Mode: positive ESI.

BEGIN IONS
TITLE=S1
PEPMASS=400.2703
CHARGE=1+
85.029 100 C4H5O2+
144.101 61 C7H14NO2+
400.269 50 precursor
139.112 50 C9H15O+
161.134 46
121.101 31 C9H13+
113.096 27 C7H13O+
205.159 26 C14H21O+ (C7H17NO5 lost)
119.086 24 C9H11+
163.149 24 C12H19+
END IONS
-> [M+H]+ of CAR 14:2;O2, C21H37NO6 (rule-based lipid annotation). Eluted at 3.9 min.

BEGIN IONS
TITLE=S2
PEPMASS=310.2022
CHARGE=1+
85.029 100 C4H5O2+
144.102 12 C7H14NO2+ (C10H14O2 lost)
137.096 10 C9H13O+ (C8H15NO3 lost)
123.117 10 C9H15+ (C8H13NO4 lost)
81.070 8 C6H9+
93.070 8 C7H9+
149.097 7 C10H13O+ (C7H15NO3 lost)
310.202 7 precursor
121.101 6 C9H13+ (C8H15NO4 lost)
79.055 4 C6H7+
END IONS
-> [M+H]+ of CAR 10:3, C17H27NO4 (rule-based lipid annotation). The chain is known only by its carbons and double bonds. Eluted at 4.0 min.

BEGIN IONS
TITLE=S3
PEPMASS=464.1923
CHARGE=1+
288.160 100 C17H22NO3+ (C6H8O6 lost)
203.071 89 C12H11O3+
289.163 20
137.061 15 C8H9O2+
204.073 13
464.190 4 precursor
112.075 3
141.018 3
145.101 3
138.062 3
END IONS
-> Likely formula C23H29NO9 ([M+H]+, ion C23H30NO9+). Likely class: Organooxygen compounds. Confidence 0.94. Eluted at 4.0 min.
Chance of each structure for C23H29NO9 [M+H]+: COc1cc(C=CC=CC(=O)N2CCCCC2)ccc1OC1OC(C(=O)O)C(O)C(O)C1O (in silico) 0.20 | something else 0.80

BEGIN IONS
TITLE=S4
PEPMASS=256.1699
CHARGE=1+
167.086 100 C13H11+ (C4H11NO lost)
165.070 21
152.062 19 C12H8+•
168.089 12
166.077 10
153.066 3
END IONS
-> The ion is C17H22NO+. Likely class: Benzene and substituted derivatives. Confidence 1.00. Eluted at 4.1 min.

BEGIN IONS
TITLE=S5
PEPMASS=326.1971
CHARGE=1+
183.102 100 C10H15O3+ (C7H13NO2 lost)
165.091 81 C10H13O2+ (C7H15NO3 lost)
85.029 47 C4H5O2+
267.123 15 C14H19O5+ (C3H9N lost)
326.198 10 precursor
184.105 10
144.103 10 C7H14NO2+ (C10H14O3 lost)
166.095 8
86.033 3
END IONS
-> Fragments are those of a acylcarnitine. Mass fits CAR 10:3;O, C17H27NO5, as [M+H]+. The places of the oxygens and of any double bond are not determined. Eluted at 4.2 min.

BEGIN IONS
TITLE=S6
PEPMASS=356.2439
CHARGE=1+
135.117 100 C10H15+
356.243 71 precursor
107.086 29 C8H11+
153.127 27 C10H17O+
93.070 26 C7H9+
109.102 22 C8H13+
144.103 22 C7H14NO2+
97.065 19 C6H9O+
85.030 16
95.086 14 C7H11+
END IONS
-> The ion is C19H34NO5+. Confidence 0.99. Eluted at 4.3 min.

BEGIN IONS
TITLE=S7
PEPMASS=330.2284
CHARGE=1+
330.228 100 precursor
127.111 56
144.102 42 C7H14NO2+ (C10H18O3 lost)
85.028 42 C4H5O2+
162.113 22 C7H16NO3+ (C10H16O2 lost)
145.051 20 C6H9O4+ (C11H23NO lost)
109.103 17
149.060 14 C9H9O2+ (C8H23NO3 lost)
271.156 9
169.121 9
END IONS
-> CAR 10:1;O, C17H31NO5, [M+H]+; acylcarnitine by its class-specific fragments. Only the carbons, unsaturation and extra oxygens of the chain are known. Eluted at 4.3 min.

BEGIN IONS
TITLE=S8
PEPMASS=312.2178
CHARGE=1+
85.029 100 C4H5O2+
144.103 16
312.218 12 precursor
255.159 12
109.102 11 C8H13+
135.117 10 C10H15+ (C7H15NO4 lost)
81.070 6 C6H9+
151.108 5
123.116 4
119.083 4
END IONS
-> Lipid: CAR 10:2 (C17H29NO4, [M+H]+). Double-bond position and branching are not determined. Eluted at 4.3 min.

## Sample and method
Sample origin: Homo sapiens
Acquired on: maXis
Treatment: storage in fridge for 24 hours
Material: urine
Study: Urine Storage Study 5.16.22
Tags: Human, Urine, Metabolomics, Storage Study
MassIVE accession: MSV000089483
